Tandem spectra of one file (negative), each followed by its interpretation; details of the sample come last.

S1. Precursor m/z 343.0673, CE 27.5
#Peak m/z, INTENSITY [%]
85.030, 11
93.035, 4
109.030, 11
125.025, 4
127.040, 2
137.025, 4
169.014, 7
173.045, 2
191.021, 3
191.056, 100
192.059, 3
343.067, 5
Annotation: Formula C14H16O10, ion [M-H]-. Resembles Theogallin (O=C(OC1CC(O)(C(=O)O)CC(O)C1O)c1cc(O)c(O)c(O)c1) but not peak for peak; possibly an isomer.
Assigned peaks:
  85.030 C4H5O2-
  93.035 C6H5O-
  109.030 C6H5O2-
  125.025 C6H5O3-
  127.040 C6H7O3-
  169.014 C7H5O5-
  173.045 C7H9O5-
  191.056 C7H11O6-
  343.067 C14H15O10- (precursor)

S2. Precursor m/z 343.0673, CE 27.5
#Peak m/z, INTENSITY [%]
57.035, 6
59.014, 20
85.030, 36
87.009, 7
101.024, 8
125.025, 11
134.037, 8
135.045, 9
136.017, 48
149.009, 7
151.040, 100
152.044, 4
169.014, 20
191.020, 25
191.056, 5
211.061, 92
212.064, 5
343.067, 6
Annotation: The ion is C14H15O10-. Confidence 1.00.
Assigned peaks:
  57.035 C3H5O-
  59.014 C2H3O2-
  85.030 C4H5O2-
  87.009 C3H3O3-
  101.024 C4H5O3-
  125.025 C6H5O3-
  135.045 C8H7O2-
  136.017 C7H4O3-•
  149.009 C4H5O6-
  151.040 C8H7O3-
  169.014 C7H5O5-
  191.020 C6H7O7-
  191.056 C7H11O6-
  211.061 C10H11O5-
  343.067 C14H15O10- (precursor)

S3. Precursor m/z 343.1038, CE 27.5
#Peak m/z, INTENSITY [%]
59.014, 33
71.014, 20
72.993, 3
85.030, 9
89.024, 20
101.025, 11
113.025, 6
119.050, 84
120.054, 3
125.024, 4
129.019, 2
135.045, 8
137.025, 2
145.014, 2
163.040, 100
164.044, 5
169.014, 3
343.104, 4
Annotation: Ion C15H19O9-, likely [M-H]- of C15H20O9; structure open. Confidence 0.99.
Assigned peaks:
  59.014 C2H3O2-
  71.014 C3H3O2-
  85.030 C4H5O2-
  89.024 C3H5O3-
  101.025 C4H5O3-
  113.025 C5H5O3-
  119.050 C8H7O-
  135.045 C8H7O2-
  163.040 C9H7O3-
  343.104 C15H19O9- (precursor)

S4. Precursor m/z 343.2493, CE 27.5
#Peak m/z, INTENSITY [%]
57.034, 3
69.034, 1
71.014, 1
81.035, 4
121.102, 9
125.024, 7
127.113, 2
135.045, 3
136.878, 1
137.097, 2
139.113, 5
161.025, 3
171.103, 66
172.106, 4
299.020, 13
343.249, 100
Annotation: Ion C19H35O5-, likely [M-H]- of C19H36O5; structure open. Likely class: Fatty Acyls. Confidence 0.94.
Ranked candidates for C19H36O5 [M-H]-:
  9,13-dihydroxy-10-methoxyoctadec-11-enoic acid, CCCCCC(O)C=CC(OC)C(O)CCCCCCCC(=O)O: 0.30
  9,12-dihydroxy-13-methoxyoctadec-10-enoic acid, CCCCCC(OC)C(O)C=CC(O)CCCCCCCC(=O)O: 0.06
  9,13-dihydroxy-12-methoxyoctadec-10-enoic acid, CCCCCC(O)C(C=CC(O)CCCCCCCC(=O)O)OC: 0.05
  none of these: 0.59
Assigned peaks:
  57.034 C3H5O-
  81.035 C5H5O-
  121.102 C9H13-
  125.024 C6H5O3-
  135.045 C8H7O2-
  139.113 C9H15O-
  171.103 C9H15O3-
  343.249 C19H35O5- (precursor)

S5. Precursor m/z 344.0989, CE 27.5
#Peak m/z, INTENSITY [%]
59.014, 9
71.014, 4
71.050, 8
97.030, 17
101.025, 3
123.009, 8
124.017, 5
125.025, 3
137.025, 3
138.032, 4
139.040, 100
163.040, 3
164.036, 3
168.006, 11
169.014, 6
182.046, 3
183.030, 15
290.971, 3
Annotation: The ion is C14H18NO9-. Confidence 0.93.
Assigned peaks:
  59.014 C2H3O2-
  71.014 C3H3O2-
  71.050 C4H7O-
  97.030 C5H5O2-
  139.040 C7H7O3-
  168.006 C7H4O5-•
  169.014 C7H5O5-
  183.030 C8H7O5-

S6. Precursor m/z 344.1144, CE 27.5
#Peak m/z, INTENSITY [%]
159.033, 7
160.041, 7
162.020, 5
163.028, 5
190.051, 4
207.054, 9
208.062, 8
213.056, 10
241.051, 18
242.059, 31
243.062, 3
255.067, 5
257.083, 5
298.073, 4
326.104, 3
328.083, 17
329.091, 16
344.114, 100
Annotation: Ion C18H18NO6-, likely [M-H]- of C18H19NO6; structure open. Confidence 0.99.
Assigned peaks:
  159.033 C9H5NO2-•
  160.041 C9H6NO2-
  163.028 C8H5NO3-•
  190.051 C10H8NO3-
  207.054 C10H9NO4-•
  208.062 C10H10NO4-
  213.056 C13H9O3-
  241.051 C14H9O4-
  242.059 C14H10O4-•
  255.067 C15H11O4- loss of C3H7NO2
  257.083 C15H13O4- loss of C3H5NO2
  298.073 C16H12NO5- loss of C2H6O
  326.104 C18H16NO5- loss of H2O
  328.083 C17H14NO6- loss of CH4
  329.091 C17H15NO6-•
  344.114 C18H18NO6- (precursor)

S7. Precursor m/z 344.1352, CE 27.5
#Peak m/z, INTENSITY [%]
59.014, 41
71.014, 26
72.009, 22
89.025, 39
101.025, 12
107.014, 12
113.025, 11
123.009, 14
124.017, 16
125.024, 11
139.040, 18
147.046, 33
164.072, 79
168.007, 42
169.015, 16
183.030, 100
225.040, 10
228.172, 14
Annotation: The ion is C15H22NO8-. Confidence 0.94.
Assigned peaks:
  59.014 C2H3O2-
  71.014 C3H3O2-
  72.009 C2H2NO2-
  89.025 C3H5O3-
  101.025 C4H5O3-
  113.025 C5H5O3-
  124.017 C6H4O3-•
  125.024 C6H5O3-
  139.040 C7H7O3-
  147.046 C9H7O2-
  164.072 C9H10NO2-
  168.007 C7H4O5-•
  169.015 C7H5O5-
  183.030 C8H7O5-
  225.040 C10H9O6-

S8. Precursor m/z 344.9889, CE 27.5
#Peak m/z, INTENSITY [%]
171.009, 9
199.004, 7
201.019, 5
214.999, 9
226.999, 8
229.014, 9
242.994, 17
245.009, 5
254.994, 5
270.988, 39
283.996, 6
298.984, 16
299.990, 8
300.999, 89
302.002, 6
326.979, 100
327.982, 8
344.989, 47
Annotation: The ion is C15H5O10-. Confidence 1.00.

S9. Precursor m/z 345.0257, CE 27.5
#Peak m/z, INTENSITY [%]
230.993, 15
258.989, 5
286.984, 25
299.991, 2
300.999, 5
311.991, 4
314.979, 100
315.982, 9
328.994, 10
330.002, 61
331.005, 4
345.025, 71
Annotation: Ion C16H9O9-, likely [M-H]- of C16H10O9; structure open. Confidence 0.99.

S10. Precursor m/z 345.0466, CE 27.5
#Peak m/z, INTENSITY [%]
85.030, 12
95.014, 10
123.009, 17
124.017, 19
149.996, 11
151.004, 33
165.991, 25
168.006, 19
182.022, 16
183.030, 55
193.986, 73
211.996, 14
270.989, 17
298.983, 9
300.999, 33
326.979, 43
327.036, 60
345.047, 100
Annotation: Ion C13H13O11-, likely [M-H]- of C13H14O11; structure open. Confidence 0.90.
Assigned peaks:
  85.030 C4H5O2-
  95.014 C5H3O2-
  124.017 C6H4O3-•
  168.006 C7H4O5-•
  182.022 C8H6O5-•
  183.030 C8H7O5-
  327.036 C13H11O10- loss of H2O
  345.047 C13H13O11- (precursor)

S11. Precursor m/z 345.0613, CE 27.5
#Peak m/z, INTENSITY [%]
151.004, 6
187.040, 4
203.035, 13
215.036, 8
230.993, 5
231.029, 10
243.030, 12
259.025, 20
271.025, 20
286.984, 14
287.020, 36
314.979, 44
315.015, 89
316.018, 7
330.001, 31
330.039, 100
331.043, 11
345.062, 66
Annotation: The ion is C17H13O8-. Likely class: Flavonoids. Confidence 1.00.
Assigned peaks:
  203.035 C11H7O4-
  215.036 C12H7O4-
  231.029 C12H7O5-
  243.030 C13H7O5-
  259.025 C13H7O6- loss of C4H6O2
  330.039 C16H10O8-•
  345.062 C17H13O8- (precursor)

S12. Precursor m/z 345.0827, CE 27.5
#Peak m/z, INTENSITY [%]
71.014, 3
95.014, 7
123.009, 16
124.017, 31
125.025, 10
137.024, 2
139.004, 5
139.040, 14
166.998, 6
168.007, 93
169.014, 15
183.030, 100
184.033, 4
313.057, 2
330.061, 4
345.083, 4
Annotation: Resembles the [M-H]- spectrum of Glucosyringic acid (COc1cc(C(=O)O)cc(OC)c1OC1OC(CO)C(O)C(O)C1O, m/z 359.0984); the precursor differs by -CH2. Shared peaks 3, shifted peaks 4. Likely C14H18O10, observed as [M-H]-. Likely change: one CH2 fewer (demethylated form or lower homolog). The formula is firmer than the structure.
Assigned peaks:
  95.014 C5H3O2-
  124.017 C6H4O3-•
  137.024 C7H5O3-
  139.040 C7H7O3-
  168.007 C7H4O5-•
  183.030 C8H7O5-
  345.083 C14H17O10- (precursor)

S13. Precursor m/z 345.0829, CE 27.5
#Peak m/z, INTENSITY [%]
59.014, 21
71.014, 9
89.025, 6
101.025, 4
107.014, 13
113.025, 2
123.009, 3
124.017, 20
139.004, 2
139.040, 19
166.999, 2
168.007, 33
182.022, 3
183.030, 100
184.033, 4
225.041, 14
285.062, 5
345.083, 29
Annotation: Ion C14H17O10-, likely [M-H]- of C14H18O10; structure open. Likely class: Tannins. Confidence 0.99.
Assigned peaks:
  59.014 C2H3O2-
  71.014 C3H3O2-
  89.025 C3H5O3-
  124.017 C6H4O3-•
  139.040 C7H7O3-
  168.007 C7H4O5-•
  183.030 C8H7O5-
  225.041 C10H9O6-
  285.062 C12H13O8- loss of C2H4O2
  345.083 C14H17O10- (precursor)

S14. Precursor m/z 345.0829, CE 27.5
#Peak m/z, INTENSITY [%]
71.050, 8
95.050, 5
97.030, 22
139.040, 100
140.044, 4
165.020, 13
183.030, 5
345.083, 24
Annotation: Level 3: related to the [M-H]- ion of Phloracetophenone 4'-O-glucoside, CC(=O)c1c(O)cc(OC2OC(CO)C(O)C(O)C2O)cc1O, with +O (+15.9949 Da). 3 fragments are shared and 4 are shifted. That gives C14H18O10 ([M-H]-). Treat the relationship as a lead only.
Assigned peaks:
  95.050 C6H7O-
  97.030 C5H5O2-
  139.040 C7H7O3-
  165.020 C8H5O4-
  183.030 C8H7O5-
  345.083 C14H17O10- (precursor)

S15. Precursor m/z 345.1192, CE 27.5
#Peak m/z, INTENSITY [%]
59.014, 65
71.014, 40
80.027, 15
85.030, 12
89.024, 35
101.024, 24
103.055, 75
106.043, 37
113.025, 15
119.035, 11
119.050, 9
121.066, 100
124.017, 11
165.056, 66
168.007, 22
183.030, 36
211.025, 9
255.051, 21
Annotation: The ion is C15H21O9-. Confidence 1.00.
Assigned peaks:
  59.014 C2H3O2-
  71.014 C3H3O2-
  80.027 C5H4O-•
  85.030 C4H5O2-
  89.024 C3H5O3-
  101.024 C4H5O3-
  103.055 C8H7-
  106.043 C7H6O-•
  113.025 C5H5O3-
  119.035 C4H7O4-
  119.050 C8H7O-
  121.066 C8H9O-
  124.017 C6H4O3-•
  165.056 C9H9O3-
  168.007 C7H4O5-•
  183.030 C8H7O5-
  211.025 C9H7O6-
  255.051 C11H11O7- loss of C4H10O2

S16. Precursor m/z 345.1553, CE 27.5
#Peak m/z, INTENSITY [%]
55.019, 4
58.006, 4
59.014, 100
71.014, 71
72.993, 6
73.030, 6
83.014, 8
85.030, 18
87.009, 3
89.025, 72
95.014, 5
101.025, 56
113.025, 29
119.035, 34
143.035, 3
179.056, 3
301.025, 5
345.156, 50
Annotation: Ion C16H25O8-, likely [M-H]- of C16H26O8; structure open. Confidence 0.99.
Assigned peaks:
  59.014 C2H3O2-
  71.014 C3H3O2-
  72.993 C2HO3-
  73.030 C3H5O2-
  83.014 C4H3O2-
  85.030 C4H5O2-
  89.025 C3H5O3-
  95.014 C5H3O2-
  101.025 C4H5O3-
  113.025 C5H5O3-
  119.035 C4H7O4-
  345.156 C16H25O8- (precursor)

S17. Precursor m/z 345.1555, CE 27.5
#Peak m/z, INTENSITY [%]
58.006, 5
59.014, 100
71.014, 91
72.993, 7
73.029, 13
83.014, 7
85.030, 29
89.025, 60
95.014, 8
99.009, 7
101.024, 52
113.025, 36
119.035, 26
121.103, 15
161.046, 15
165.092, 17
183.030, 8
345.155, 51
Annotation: Ion C16H25O8-, likely [M-H]- of C16H26O8; structure open. Confidence 0.99.
Assigned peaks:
  59.014 C2H3O2-
  71.014 C3H3O2-
  72.993 C2HO3-
  73.029 C3H5O2-
  83.014 C4H3O2-
  85.030 C4H5O2-
  89.025 C3H5O3-
  95.014 C5H3O2-
  99.009 C4H3O3-
  101.024 C4H5O3-
  113.025 C5H5O3-
  119.035 C4H7O4-
  121.103 C9H13-
  161.046 C6H9O5-
  165.092 C10H13O2-
  183.030 C8H7O5-
  345.155 C16H25O8- (precursor)

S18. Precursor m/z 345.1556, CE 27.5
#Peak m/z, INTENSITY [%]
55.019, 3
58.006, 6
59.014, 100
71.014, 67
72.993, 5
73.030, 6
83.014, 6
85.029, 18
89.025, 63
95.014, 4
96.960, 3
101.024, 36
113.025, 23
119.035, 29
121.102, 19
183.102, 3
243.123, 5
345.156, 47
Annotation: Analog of 2-(6-hydroxy-2,6-dimethylocta-2,7-dienoxy)-6-(hydroxymethyl)oxane-3,4,5-triol (C=CC(C)(O)CCC=C(C)COC1OC(CO)C(O)C(O)C1O); mass difference +13.9793, +O -H2. (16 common, 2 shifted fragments) Formula C16H26O8, [M-H]-. Probably CH2 oxidized to a carbonyl; the site is not known. The link is tentative.
Assigned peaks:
  55.019 C3H3O-
  59.014 C2H3O2-
  71.014 C3H3O2-
  72.993 C2HO3-
  73.030 C3H5O2-
  83.014 C4H3O2-
  85.029 C4H5O2-
  89.025 C3H5O3-
  95.014 C5H3O2-
  101.024 C4H5O3-
  113.025 C5H5O3-
  119.035 C4H7O4-
  183.102 C10H15O3-
  345.156 C16H25O8- (precursor)

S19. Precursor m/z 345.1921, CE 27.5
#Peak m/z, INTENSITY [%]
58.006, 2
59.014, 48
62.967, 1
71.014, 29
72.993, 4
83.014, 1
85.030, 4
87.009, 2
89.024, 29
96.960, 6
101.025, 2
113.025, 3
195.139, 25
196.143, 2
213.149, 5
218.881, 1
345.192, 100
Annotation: Ion C17H29O7-, likely [M-H]- of C17H30O7; structure open. Confidence 0.99.
Assigned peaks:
  59.014 C2H3O2-
  71.014 C3H3O2-
  72.993 C2HO3-
  85.030 C4H5O2-
  89.024 C3H5O3-
  101.025 C4H5O3-
  113.025 C5H5O3-
  195.139 C12H19O2-
  213.149 C12H21O3-
  345.192 C17H29O7- (precursor)

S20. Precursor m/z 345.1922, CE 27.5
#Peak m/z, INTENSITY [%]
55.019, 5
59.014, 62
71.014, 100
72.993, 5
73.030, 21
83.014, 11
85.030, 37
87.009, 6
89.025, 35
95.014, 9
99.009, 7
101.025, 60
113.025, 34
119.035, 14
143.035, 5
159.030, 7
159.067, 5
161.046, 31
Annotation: Ion C17H29O7-, likely [M-H]- of C17H30O7; structure open. Confidence 0.97.
Assigned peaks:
  55.019 C3H3O-
  59.014 C2H3O2-
  71.014 C3H3O2-
  72.993 C2HO3-
  73.030 C3H5O2-
  83.014 C4H3O2-
  85.030 C4H5O2-
  87.009 C3H3O3-
  89.025 C3H5O3-
  95.014 C5H3O2-
  99.009 C4H3O3-
  101.025 C4H5O3-
  113.025 C5H5O3-
  119.035 C4H7O4-
  143.035 C6H7O4-
  159.030 C6H7O5-
  159.067 C7H11O4-
  161.046 C6H9O5-

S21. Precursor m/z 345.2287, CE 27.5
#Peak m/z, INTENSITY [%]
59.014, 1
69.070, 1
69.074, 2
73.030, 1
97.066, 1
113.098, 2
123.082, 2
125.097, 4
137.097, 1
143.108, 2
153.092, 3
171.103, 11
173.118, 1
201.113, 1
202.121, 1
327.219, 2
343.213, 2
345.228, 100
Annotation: Ion C18H33O6-, likely [M-H]- of C18H34O6; structure open. Confidence 0.99.
Assigned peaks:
  59.014 C2H3O2-
  69.070 C5H9-
  73.030 C3H5O2-
  97.066 C6H9O-
  113.098 C7H13O-
  123.082 C8H11O-
  125.097 C8H13O-
  137.097 C9H13O-
  143.108 C8H15O2-
  153.092 C9H13O2-
  171.103 C9H15O3-
  173.118 C9H17O3-
  201.113 C10H17O4-
  345.228 C18H33O6- (precursor)

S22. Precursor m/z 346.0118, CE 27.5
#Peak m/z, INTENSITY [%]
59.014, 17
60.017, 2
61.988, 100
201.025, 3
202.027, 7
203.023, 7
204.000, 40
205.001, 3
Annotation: Not annotated.

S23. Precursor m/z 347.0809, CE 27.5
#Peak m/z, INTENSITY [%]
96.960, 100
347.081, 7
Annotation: Ion C14H19O8S-, likely [M-H]- of C14H20O8S; structure open. Confidence 0.91.
Assigned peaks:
  96.960 HO4S-
  347.081 C14H19O8S- (precursor)

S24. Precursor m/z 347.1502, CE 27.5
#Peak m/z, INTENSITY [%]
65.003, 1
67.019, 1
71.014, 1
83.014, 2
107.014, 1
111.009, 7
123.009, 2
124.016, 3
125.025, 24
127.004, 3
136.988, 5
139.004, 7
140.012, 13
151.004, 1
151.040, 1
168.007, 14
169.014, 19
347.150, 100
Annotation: Ion C19H23O6-, likely [M-H]- of C19H24O6; structure open. Likely class: Benzene and substituted derivatives. Confidence 0.94.
Assigned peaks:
  65.003 C4HO-
  67.019 C4H3O-
  71.014 C3H3O2-
  83.014 C4H3O2-
  111.009 C5H3O3-
  124.016 C6H4O3-•
  125.025 C6H5O3-
  127.004 C5H3O4-
  140.012 C6H4O4-•
  151.040 C8H7O3-
  168.007 C7H4O5-•
  169.014 C7H5O5-
  347.150 C19H23O6- (precursor)

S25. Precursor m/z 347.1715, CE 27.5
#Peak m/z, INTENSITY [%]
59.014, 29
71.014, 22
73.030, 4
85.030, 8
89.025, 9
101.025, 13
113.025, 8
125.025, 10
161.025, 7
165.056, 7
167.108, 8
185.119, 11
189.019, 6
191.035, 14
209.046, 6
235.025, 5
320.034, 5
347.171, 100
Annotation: Ion C16H27O8-, likely [M-H]- of C16H28O8; structure open. Confidence 0.99.
Assigned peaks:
  59.014 C2H3O2-
  71.014 C3H3O2-
  73.030 C3H5O2-
  85.030 C4H5O2-
  89.025 C3H5O3-
  101.025 C4H5O3-
  113.025 C5H5O3-
  125.025 C6H5O3-
  161.025 C9H5O3-
  165.056 C9H9O3-
  167.108 C10H15O2-
  185.119 C10H17O3-
  347.171 C16H27O8- (precursor)

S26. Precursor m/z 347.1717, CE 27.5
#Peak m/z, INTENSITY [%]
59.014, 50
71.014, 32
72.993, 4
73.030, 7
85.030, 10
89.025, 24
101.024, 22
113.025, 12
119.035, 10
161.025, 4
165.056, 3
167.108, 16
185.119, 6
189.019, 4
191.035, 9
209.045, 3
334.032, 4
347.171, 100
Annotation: Ion C16H27O8-, likely [M-H]- of C16H28O8; structure open. Confidence 0.93.
Assigned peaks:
  59.014 C2H3O2-
  71.014 C3H3O2-
  72.993 C2HO3-
  73.030 C3H5O2-
  85.030 C4H5O2-
  89.025 C3H5O3-
  101.024 C4H5O3-
  113.025 C5H5O3-
  119.035 C4H7O4-
  161.025 C9H5O3-
  165.056 C9H9O3-
  167.108 C10H15O2-
  185.119 C10H17O3-
  347.171 C16H27O8- (precursor)

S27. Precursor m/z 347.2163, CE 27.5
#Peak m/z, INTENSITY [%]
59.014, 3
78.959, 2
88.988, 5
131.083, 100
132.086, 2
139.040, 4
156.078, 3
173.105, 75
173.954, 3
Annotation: The ion is C12H27N8O4-. Likely class: Carboxylic acids and derivatives. Confidence 1.00.
Assigned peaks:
  88.988 C2HO4-
  131.083 C5H11N2O2-
  173.105 C6H13N4O2-

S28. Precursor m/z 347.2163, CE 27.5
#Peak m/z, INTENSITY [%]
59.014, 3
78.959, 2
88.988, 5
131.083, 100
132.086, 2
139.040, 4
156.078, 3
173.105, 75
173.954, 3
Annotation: The ion is C12H27N8O4-. Likely class: Carboxylic acids and derivatives. Confidence 1.00.
Assigned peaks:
  88.988 C2HO4-
  131.083 C5H11N2O2-
  173.105 C6H13N4O2-

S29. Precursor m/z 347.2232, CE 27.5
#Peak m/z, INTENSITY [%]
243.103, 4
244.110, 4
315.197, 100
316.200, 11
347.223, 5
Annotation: Ion C21H31O4-, likely [M-H]- of C21H32O4; structure open. Likely class: Prenol lipids. Confidence 0.99.
Ranked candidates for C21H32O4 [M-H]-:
  Taxodistine a, COC1c2cc(C(C)C)c(O)c(O)c2C2(C)CCCC(C)(C)C2C1O: 0.19
  none of these: 0.81
Assigned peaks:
  315.197 C20H27O3- loss of CH4O
  347.223 C21H31O4- (precursor)

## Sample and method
Organism listed for the study: Persicaria chinensis
Mass spectrometer: Q Exactive
Data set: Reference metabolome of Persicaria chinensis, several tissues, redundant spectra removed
